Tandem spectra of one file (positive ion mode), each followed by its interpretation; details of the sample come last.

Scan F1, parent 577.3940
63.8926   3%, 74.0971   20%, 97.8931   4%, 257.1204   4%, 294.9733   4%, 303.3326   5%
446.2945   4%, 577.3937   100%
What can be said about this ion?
Likely formula C29H54N4O6 ([M+Na]+, ion C29H54N4NaO6+). Class: Fatty Acyls. Another ion of the same compound would help confirm this. Observed at 363 s.
Assigned peaks: 577.3937 = precursor; 257.1204 = C19H15N+•; 74.0971 = C4H12N+

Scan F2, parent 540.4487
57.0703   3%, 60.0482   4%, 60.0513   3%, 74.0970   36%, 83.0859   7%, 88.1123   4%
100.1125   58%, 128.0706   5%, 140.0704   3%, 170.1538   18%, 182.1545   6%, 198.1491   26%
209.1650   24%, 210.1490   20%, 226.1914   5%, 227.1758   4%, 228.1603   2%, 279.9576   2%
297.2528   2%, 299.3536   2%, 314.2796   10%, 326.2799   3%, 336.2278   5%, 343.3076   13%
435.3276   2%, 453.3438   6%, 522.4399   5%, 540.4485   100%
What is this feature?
Likely formula C29H57N5O4 ([M+H]+, ion C29H58N5O4+). Observed at 261 s.
Assigned peaks: 540.4485 = precursor; 522.4399 = C29H56N5O3+ loss of H2O; 453.3438 = C24H45N4O4+ loss of C5H13N; 343.3076 = C18H39N4O2+ loss of C11H19NO2; 228.1603 = C12H22NO3+; 227.1758 = C12H23N2O2+; 226.1914 = C12H24N3O+; 210.1490 = C12H20NO2+; 209.1650 = C12H21N2O+; 198.1491 = C11H20NO2+; 182.1545 = C11H20NO+; 170.1538 = C10H20NO+; 140.0704 = C7H10NO2+; 128.0706 = C6H10NO2+; 100.1125 = C6H14N+; 88.1123 = C5H14N+; 83.0859 = C6H11+; 74.0970 = C4H12N+; 57.0703 = C4H9+

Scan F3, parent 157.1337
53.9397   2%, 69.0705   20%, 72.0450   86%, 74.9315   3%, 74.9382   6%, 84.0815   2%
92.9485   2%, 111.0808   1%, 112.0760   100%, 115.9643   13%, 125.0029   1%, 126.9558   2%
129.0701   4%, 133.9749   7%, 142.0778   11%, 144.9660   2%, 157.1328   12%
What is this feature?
Likely formula C8H16N2O ([M+H]+, ion C8H17N2O+). Observed at 277 s.
Assigned peaks: 157.1328 = precursor; 112.0760 = C6H10NO+ loss of C2H7N; 72.0450 = C3H6NO+ loss of C5H11N; 69.0705 = C5H9+ loss of C3H8N2O
Candidates for C8H16N2O [M+H]+, with the chance of each: N,N-dimethylpiperidine-1-carboxamide, CN(C)C(=O)N1CCCCC1 43%; not listed 57%

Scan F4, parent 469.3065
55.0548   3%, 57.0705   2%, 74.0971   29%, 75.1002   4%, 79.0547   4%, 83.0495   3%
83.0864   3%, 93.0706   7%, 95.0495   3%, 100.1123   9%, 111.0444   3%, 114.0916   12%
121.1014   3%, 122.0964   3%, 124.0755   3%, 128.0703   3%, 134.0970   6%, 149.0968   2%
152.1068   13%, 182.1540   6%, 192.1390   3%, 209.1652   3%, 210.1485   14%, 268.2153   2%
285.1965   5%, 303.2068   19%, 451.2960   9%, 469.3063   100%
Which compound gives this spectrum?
Ion formula C28H41N2O4+; adduct and structure open. Observed at 329 s.
Assigned peaks: 469.3063 = precursor; 451.2960 = C28H39N2O3+ loss of H2O; 303.2068 = C18H27N2O2+ loss of C10H14O2; 285.1965 = C18H25N2O+ loss of C10H16O3; 210.1485 = C12H20NO2+; 209.1652 = C12H21N2O+; 192.1390 = C12H18NO+; 182.1540 = C11H20NO+; 152.1068 = C9H14NO+; 149.0968 = C10H13O+; 134.0970 = C9H12N+; 128.0703 = C6H10NO2+; 124.0755 = C7H10NO+; 122.0964 = C8H12N+; 121.1014 = C9H13+; 114.0916 = C6H12NO+; 111.0444 = C6H7O2+; 100.1123 = C6H14N+; 95.0495 = C6H7O+; 93.0706 = C7H9+; 83.0864 = C6H11+; 83.0495 = C5H7O+; 79.0547 = C6H7+; 74.0971 = C4H12N+; 57.0705 = C4H9+; 55.0548 = C4H7+

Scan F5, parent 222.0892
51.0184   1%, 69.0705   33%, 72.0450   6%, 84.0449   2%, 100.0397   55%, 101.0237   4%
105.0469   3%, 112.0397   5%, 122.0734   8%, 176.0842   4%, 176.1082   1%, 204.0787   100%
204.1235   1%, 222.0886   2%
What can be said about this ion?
Likely formula C9H16ClNO3 ([M+H]+, ion C9H17ClNO3+). Class: Fatty Acyls. Observed at 249 s.
Assigned peaks: 222.0886 = precursor; 204.0787 = C9H15ClNO2+ loss of H2O; 122.0734 = C5H13ClN+ loss of C4H4O3; 112.0397 = C5H6NO2+ loss of C4H11ClO; 101.0237 = C4H5O3+ loss of C5H12ClN; 100.0397 = C4H6NO2+ loss of C5H11ClO; 72.0450 = C3H6NO+ loss of C6H11ClO2; 69.0705 = C5H9+ loss of C4H8ClNO3
Candidates for C9H16ClNO3 [M+H]+, with the chance of each: O=C(O)CCC(=O)NCCCCCCl (in silico) 21%; not listed 79%

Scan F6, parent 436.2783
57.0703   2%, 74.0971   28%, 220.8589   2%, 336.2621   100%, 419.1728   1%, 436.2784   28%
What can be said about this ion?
Likely formula C21H39N3O5 ([M+Na]+, ion C21H39N3NaO5+). Class: Fatty Acyls. Another ion of the same compound would help confirm this. Observed at 325 s.
Assigned peaks: 436.2784 = precursor; 74.0971 = C4H12N+

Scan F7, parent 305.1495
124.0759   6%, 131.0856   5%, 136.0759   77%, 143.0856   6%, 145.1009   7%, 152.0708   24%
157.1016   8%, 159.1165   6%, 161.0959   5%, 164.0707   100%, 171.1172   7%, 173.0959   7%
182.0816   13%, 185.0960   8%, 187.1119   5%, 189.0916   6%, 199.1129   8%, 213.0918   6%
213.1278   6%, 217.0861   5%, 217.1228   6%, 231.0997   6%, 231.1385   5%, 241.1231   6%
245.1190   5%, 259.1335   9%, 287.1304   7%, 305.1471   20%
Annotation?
Ion formula C16H21N2O4+; adduct and structure open. Class: Pyridines and derivatives. Observed at 244 s.
Assigned peaks: 305.1471 = precursor; 231.1385 = C15H19O2+ loss of CH2N2O2; 217.1228 = C14H17O2+ loss of C2H4N2O2; 217.0861 = C13H13O3+ loss of C3H8N2O; 213.1278 = C15H17O+ loss of CH4N2O3; 213.0918 = C14H13O2+ loss of C2H8N2O2; 199.1129 = C14H15O+ loss of C2H6N2O3; 189.0916 = C12H13O2+ loss of C4H8N2O2; 187.1119 = C13H15O+ loss of C3H6N2O3; 185.0960 = C13H13O+ loss of C3H8N2O3; 182.0816 = C9H12NO3+ loss of C7H9NO; 173.0959 = C12H13O+ loss of C4H8N2O3; 171.1172 = C13H15+ loss of C3H6N2O4; 164.0707 = C9H10NO2+ loss of C7H11NO2; 161.0959 = C11H13O+ loss of C5H8N2O3; 159.1165 = C12H15+ loss of C4H6N2O4; 157.1016 = C12H13+ loss of C4H8N2O4; 152.0708 = C8H10NO2+ loss of C8H11NO2; 145.1009 = C11H13+ loss of C5H8N2O4; 143.0856 = C11H11+ loss of C5H10N2O4; 136.0759 = C8H10NO+ loss of C8H11NO3; 131.0856 = C10H11+ loss of C6H10N2O4; 124.0759 = C7H10NO+ loss of C9H11NO3

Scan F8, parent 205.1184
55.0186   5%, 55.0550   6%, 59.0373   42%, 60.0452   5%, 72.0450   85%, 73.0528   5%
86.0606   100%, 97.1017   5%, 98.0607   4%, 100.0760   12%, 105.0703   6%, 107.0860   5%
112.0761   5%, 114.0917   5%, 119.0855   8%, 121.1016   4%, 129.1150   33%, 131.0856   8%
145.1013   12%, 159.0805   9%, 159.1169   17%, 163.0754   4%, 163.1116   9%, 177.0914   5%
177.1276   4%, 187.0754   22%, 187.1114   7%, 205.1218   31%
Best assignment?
Likely formula C8H16N2O4 ([M+H]+, ion C8H17N2O4+). Observed at 349 s.
Assigned peaks: 114.0917 = C6H12NO+ loss of C2H5NO3; 112.0761 = C6H10NO+ loss of C2H7NO3; 100.0760 = C5H10NO+ loss of C3H7NO3; 98.0607 = C5H8NO+ loss of C3H9NO3; 97.1017 = C7H13+ loss of CH4N2O4; 86.0606 = C4H8NO+ loss of C4H9NO3; 72.0450 = C3H6NO+ loss of C5H11NO3; 60.0452 = C2H6NO+ loss of C6H11NO3; 55.0550 = C4H7+ loss of C4H10N2O4; 55.0186 = C3H3O+ loss of C5H14N2O3
Candidates for C8H16N2O4 [M+H]+, with the chance of each: (8-amino-8-oxooctyl) nitrate, NC(=O)CCCCCCCO[N+](=O)[O-] 37%; not listed 63%

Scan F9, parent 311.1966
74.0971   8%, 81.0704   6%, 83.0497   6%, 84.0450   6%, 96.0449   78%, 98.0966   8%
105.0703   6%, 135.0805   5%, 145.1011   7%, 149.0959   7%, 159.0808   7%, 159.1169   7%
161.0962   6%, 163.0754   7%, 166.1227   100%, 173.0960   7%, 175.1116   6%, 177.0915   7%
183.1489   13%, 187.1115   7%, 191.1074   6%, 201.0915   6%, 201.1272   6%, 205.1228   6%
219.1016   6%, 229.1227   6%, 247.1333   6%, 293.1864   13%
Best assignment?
Ion formula C16H27N2O4+; adduct and structure open. Observed at 255 s.
Assigned peaks: 293.1864 = C16H25N2O3+ loss of H2O; 247.1333 = C15H19O3+ loss of CH8N2O; 229.1227 = C15H17O2+ loss of CH10N2O2; 219.1016 = C13H15O3+ loss of C3H12N2O; 205.1228 = C13H17O2+ loss of C3H10N2O2; 201.1272 = C14H17O+ loss of C2H10N2O3; 201.0915 = C13H13O2+ loss of C3H14N2O2; 191.1074 = C12H15O2+ loss of C4H12N2O2; 187.1115 = C13H15O+ loss of C3H12N2O3; 183.1489 = C10H19N2O+ loss of C6H8O3; 177.0915 = C11H13O2+ loss of C5H14N2O2; 175.1116 = C12H15O+ loss of C4H12N2O3; 166.1227 = C10H16NO+ loss of C6H11NO3; 163.0754 = C10H11O2+ loss of C6H16N2O2; 161.0962 = C11H13O+ loss of C5H14N2O3; 159.1169 = C12H15+ loss of C4H12N2O4; 159.0808 = C11H11O+ loss of C5H16N2O3; 149.0959 = C10H13O+ loss of C6H14N2O3; 145.1011 = C11H13+ loss of C5H14N2O4; 135.0805 = C9H11O+ loss of C7H16N2O3; 105.0703 = C8H9+; 98.0966 = C6H12N+; 96.0449 = C5H6NO+; 84.0450 = C4H6NO+; 83.0497 = C5H7O+; 81.0704 = C6H9+; 74.0971 = C4H12N+

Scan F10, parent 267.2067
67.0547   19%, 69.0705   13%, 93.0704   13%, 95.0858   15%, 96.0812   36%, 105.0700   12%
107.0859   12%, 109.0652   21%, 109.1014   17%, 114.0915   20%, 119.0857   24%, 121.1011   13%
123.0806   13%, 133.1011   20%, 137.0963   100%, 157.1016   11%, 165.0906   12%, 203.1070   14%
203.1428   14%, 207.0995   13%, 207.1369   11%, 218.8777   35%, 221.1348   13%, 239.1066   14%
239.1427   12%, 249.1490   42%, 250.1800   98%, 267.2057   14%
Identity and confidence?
Ion formula C15H27N2O2+; adduct and structure open. Observed at 356 s.
Assigned peaks: 267.2057 = precursor; 250.1800 = C15H24NO2+ loss of NH3; 203.1428 = C14H19O+ loss of CH8N2O; 165.0906 = C10H13O2+ loss of C5H14N2; 157.1016 = C12H13+ loss of C3H14N2O2; 137.0963 = C9H13O+ loss of C6H14N2O; 133.1011 = C10H13+ loss of C5H14N2O2; 123.0806 = C8H11O+ loss of C7H16N2O; 121.1011 = C9H13+ loss of C6H14N2O2; 119.0857 = C9H11+ loss of C6H16N2O2; 114.0915 = C6H12NO+ loss of C9H15NO; 109.1014 = C8H13+ loss of C7H14N2O2; 109.0652 = C7H9O+ loss of C8H18N2O; 107.0859 = C8H11+ loss of C7H16N2O2; 105.0700 = C8H9+ loss of C7H18N2O2; 96.0812 = C6H10N+ loss of C9H17NO2; 95.0858 = C7H11+ loss of C8H16N2O2; 93.0704 = C7H9+ loss of C8H18N2O2; 69.0705 = C5H9+ loss of C10H18N2O2; 67.0547 = C5H7+

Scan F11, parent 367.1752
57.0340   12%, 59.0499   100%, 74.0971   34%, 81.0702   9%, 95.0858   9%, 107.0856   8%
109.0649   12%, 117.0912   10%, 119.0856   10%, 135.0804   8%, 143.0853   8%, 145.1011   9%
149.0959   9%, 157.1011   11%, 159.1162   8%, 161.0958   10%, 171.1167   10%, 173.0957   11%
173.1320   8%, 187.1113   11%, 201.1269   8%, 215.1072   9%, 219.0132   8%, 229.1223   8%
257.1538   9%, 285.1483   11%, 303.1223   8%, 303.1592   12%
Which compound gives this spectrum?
Likely formula C19H26O7 ([M+H]+, ion C19H27O7+). Observed at 333 s.
Assigned peaks: 303.1592 = C18H23O4+ loss of CH2O2 + H2O; 257.1538 = C17H21O2+ loss of C2H6O5; 229.1223 = C15H17O2+ loss of C4H10O5; 215.1072 = C14H15O2+ loss of C5H12O5; 187.1113 = C13H15O+ loss of C6H12O6; 173.1320 = C13H17+ loss of C6H10O7; 173.0957 = C12H13O+ loss of C7H14O6; 171.1167 = C13H15+ loss of C6H12O7; 161.0958 = C11H13O+; 157.1011 = C12H13+; 149.0959 = C10H13O+; 145.1011 = C11H13+; 143.0853 = C11H11+; 135.0804 = C9H11O+; 119.0856 = C9H11+; 117.0912 = C6H13O2+; 109.0649 = C7H9O+; 107.0856 = C8H11+; 95.0858 = C7H11+; 81.0702 = C6H9+; 59.0499 = C3H7O+; 57.0340 = C3H5O+

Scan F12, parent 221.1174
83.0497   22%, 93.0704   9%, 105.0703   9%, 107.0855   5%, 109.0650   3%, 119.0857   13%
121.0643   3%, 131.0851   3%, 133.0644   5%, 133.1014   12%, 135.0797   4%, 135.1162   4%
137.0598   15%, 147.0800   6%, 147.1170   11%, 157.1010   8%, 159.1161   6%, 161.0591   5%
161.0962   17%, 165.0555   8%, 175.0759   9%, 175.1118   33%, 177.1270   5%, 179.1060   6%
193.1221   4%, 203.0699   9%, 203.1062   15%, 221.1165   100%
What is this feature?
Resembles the [M+H]+ spectrum of Terrecyclic Acid (C=C1C(=O)CC2C3CCC(C(=O)O)C12CC3(C)C, m/z 249.1485); the precursor differs by -C2H4. (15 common, 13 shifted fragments) Likely C13H16O3, observed as [M+H]+. The formula is firmer than the structure. Observed at 289 s.
Assigned peaks: 221.1165 = precursor; 203.1062 = C13H15O2+ loss of H2O; 193.1221 = C12H17O2+ loss of CO; 177.1270 = C12H17O+ loss of CO2; 175.1118 = C12H15O+ loss of CH2O2; 175.0759 = C11H11O2+ loss of C2H6O; 165.0555 = C9H9O3+ loss of C4H8; 161.0962 = C11H13O+ loss of C2H4O2; 157.1010 = C12H13+ loss of CH2O2 + H2O; 147.1170 = C11H15+ loss of C2H2O3; 147.0800 = C10H11O+ loss of C3H6O2; 137.0598 = C8H9O2+ loss of C5H8O; 135.1162 = C10H15+ loss of C3H2O3; 133.1014 = C10H13+ loss of C3H4O3; 133.0644 = C9H9O+ loss of C4H8O2; 131.0851 = C10H11+ loss of C3H6O3; 119.0857 = C9H11+ loss of C4H6O3; 109.0650 = C7H9O+ loss of C6H8O2; 107.0855 = C8H11+ loss of C5H6O3; 105.0703 = C8H9+ loss of C5H8O3; 93.0704 = C7H9+ loss of C6H8O3

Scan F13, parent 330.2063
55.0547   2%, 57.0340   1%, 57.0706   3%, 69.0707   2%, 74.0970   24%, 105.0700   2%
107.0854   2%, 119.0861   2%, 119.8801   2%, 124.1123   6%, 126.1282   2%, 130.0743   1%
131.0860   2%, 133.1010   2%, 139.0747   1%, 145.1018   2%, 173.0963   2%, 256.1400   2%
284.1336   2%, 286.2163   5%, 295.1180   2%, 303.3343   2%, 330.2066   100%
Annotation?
Ion formula C20H28NO3+; adduct and structure open. Observed at 264 s.
Assigned peaks: 330.2066 = precursor; 173.0963 = C12H13O+ loss of C8H15NO2; 145.1018 = C11H13+ loss of C9H15NO3; 133.1010 = C10H13+ loss of C10H15NO3; 131.0860 = C10H11+ loss of C10H17NO3; 126.1282 = C8H16N+; 124.1123 = C8H14N+; 119.0861 = C9H11+; 107.0854 = C8H11+; 105.0700 = C8H9+; 74.0970 = C4H12N+; 69.0707 = C5H9+; 57.0706 = C4H9+; 57.0340 = C3H5O+; 55.0547 = C4H7+
Candidates for C20H27NO3 [M+H]+, with the chance of each: Trilostane, CC12CCC3C(CCC45OC4C(O)=C(C#N)CC35C)C1CCC2O 48%; not listed 52%

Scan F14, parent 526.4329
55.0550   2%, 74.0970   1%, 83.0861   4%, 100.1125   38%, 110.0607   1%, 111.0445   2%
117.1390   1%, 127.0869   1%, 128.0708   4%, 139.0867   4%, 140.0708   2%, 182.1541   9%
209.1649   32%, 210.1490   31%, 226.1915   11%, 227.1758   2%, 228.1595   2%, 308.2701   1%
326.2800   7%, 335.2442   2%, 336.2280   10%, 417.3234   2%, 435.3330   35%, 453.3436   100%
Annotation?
No annotation. Observed at 245 s.

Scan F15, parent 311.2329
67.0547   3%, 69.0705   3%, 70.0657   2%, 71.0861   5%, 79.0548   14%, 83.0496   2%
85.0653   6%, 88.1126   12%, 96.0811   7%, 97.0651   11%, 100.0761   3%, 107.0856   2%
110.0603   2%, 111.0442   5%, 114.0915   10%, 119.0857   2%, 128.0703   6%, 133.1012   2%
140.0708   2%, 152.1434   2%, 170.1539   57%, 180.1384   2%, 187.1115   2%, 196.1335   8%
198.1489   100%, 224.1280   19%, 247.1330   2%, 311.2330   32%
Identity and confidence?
Ion formula C17H31N2O3+; adduct and structure open. Observed at 353 s.
Assigned peaks: 311.2330 = precursor; 224.1280 = C12H18NO3+ loss of C5H13N; 198.1489 = C11H20NO2+ loss of C6H11NO; 196.1335 = C11H18NO2+ loss of C6H13NO; 170.1539 = C10H20NO+ loss of C7H11NO2; 128.0703 = C6H10NO2+ loss of C11H21NO; 114.0915 = C6H12NO+ loss of C11H19NO2; 111.0442 = C6H7O2+; 97.0651 = C6H9O+; 96.0811 = C6H10N+; 88.1126 = C5H14N+; 85.0653 = C5H9O+; 79.0548 = C6H7+; 71.0861 = C5H11+

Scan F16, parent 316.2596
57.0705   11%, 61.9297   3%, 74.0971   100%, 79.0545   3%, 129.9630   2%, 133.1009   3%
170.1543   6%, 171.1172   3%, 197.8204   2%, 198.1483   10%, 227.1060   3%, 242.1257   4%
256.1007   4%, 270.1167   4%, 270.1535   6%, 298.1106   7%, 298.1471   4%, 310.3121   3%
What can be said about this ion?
Ion formula C16H34N3O3+; adduct and structure open. Another ion of the same compound would help confirm this. Observed at 304 s.
Assigned peaks: 170.1543 = C10H20NO+ loss of C6H14N2O2; 74.0971 = C4H12N+; 57.0705 = C4H9+

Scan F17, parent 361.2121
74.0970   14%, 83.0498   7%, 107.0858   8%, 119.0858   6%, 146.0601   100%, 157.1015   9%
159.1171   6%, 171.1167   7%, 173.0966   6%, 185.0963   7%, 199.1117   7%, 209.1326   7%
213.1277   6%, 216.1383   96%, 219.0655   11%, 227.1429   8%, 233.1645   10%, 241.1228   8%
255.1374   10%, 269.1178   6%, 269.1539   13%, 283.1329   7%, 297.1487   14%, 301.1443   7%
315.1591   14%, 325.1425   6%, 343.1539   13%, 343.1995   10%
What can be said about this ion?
Likely formula C20H28N2O4 ([M+H]+, ion C20H29N2O4+). Observed at 343 s.
Assigned peaks: 315.1591 = C19H23O4+ loss of CH6N2; 301.1443 = C18H21O4+ loss of C2H8N2; 297.1487 = C19H21O3+ loss of CH8N2O; 283.1329 = C18H19O3+ loss of C2H10N2O; 269.1539 = C18H21O2+ loss of C2H8N2O2; 269.1178 = C17H17O3+ loss of C3H12N2O; 241.1228 = C16H17O2+ loss of C4H12N2O2; 227.1429 = C16H19O+ loss of C4H10N2O3; 219.0655 = C12H11O4+ loss of C8H18N2; 216.1383 = C14H18NO+ loss of C6H11NO3; 213.1277 = C15H17O+ loss of C5H12N2O3; 209.1326 = C16H17+ loss of C4H12N2O4; 199.1117 = C14H15O+ loss of C6H14N2O3; 185.0963 = C13H13O+ loss of C7H16N2O3; 173.0966 = C12H13O+ loss of C8H16N2O3; 171.1167 = C13H15+ loss of C7H14N2O4; 159.1171 = C12H15+; 157.1015 = C12H13+; 146.0601 = C9H8NO+; 119.0858 = C9H11+; 107.0858 = C8H11+; 83.0498 = C5H7O+; 74.0970 = C4H12N+

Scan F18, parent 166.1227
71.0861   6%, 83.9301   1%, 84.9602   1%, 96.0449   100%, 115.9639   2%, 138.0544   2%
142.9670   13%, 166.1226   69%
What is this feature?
Ion formula C10H16NO+; adduct and structure open. Observed at 327 s.
Assigned peaks: 166.1226 = precursor; 96.0449 = C5H6NO+ loss of C5H10; 71.0861 = C5H11+ loss of C5H5NO

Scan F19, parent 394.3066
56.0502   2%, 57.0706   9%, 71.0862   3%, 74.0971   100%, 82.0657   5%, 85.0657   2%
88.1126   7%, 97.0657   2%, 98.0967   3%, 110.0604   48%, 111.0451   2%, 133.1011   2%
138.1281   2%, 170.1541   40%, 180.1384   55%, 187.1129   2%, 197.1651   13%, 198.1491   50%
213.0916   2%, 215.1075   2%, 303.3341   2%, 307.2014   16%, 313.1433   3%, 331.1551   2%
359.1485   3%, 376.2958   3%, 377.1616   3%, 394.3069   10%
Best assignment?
Ion formula C22H40N3O3+; adduct and structure open. Observed at 337 s.
Assigned peaks: 394.3069 = precursor; 198.1491 = C11H20NO2+ loss of C11H20N2O; 197.1651 = C11H21N2O+ loss of C11H19NO2; 180.1384 = C11H18NO+; 170.1541 = C10H20NO+; 110.0604 = C6H8NO+; 88.1126 = C5H14N+; 82.0657 = C5H8N+; 74.0971 = C4H12N+; 57.0706 = C4H9+

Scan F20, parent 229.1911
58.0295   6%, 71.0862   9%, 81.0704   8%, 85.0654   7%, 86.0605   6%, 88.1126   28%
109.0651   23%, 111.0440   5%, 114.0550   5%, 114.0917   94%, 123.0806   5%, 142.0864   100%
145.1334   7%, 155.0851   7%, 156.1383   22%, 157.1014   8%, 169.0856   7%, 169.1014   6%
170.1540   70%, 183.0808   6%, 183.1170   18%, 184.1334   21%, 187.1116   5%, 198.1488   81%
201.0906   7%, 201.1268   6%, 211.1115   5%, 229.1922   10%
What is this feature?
Likely formula C12H24N2O2 ([M+H]+, ion C12H25N2O2+). Observed at 263 s.
Assigned peaks: 229.1922 = precursor; 198.1488 = C11H20NO2+ loss of CH5N; 184.1334 = C10H18NO2+ loss of C2H7N; 170.1540 = C10H20NO+ loss of C2H5NO; 156.1383 = C9H18NO+ loss of C3H7NO; 145.1334 = C7H17N2O+ loss of C5H8O; 142.0864 = C7H12NO2+ loss of C5H13N; 123.0806 = C8H11O+ loss of C4H14N2O; 114.0917 = C6H12NO+ loss of C6H13NO; 114.0550 = C5H8NO2+ loss of C7H17N; 111.0440 = C6H7O2+ loss of C6H18N2; 109.0651 = C7H9O+ loss of C5H16N2O; 88.1126 = C5H14N+ loss of C7H11NO2; 86.0605 = C4H8NO+ loss of C8H17NO; 85.0654 = C5H9O+ loss of C7H16N2O; 81.0704 = C6H9+ loss of C6H16N2O2; 71.0862 = C5H11+ loss of C7H14N2O2; 58.0295 = C2H4NO+ loss of C10H21NO

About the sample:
Source given for the study: environmental samples
MS platform: Q Exactive
Material: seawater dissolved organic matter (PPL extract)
Method: LC-MS/MS positive mode, Q Exactive
Setting: shipboard incubation experiment
Study: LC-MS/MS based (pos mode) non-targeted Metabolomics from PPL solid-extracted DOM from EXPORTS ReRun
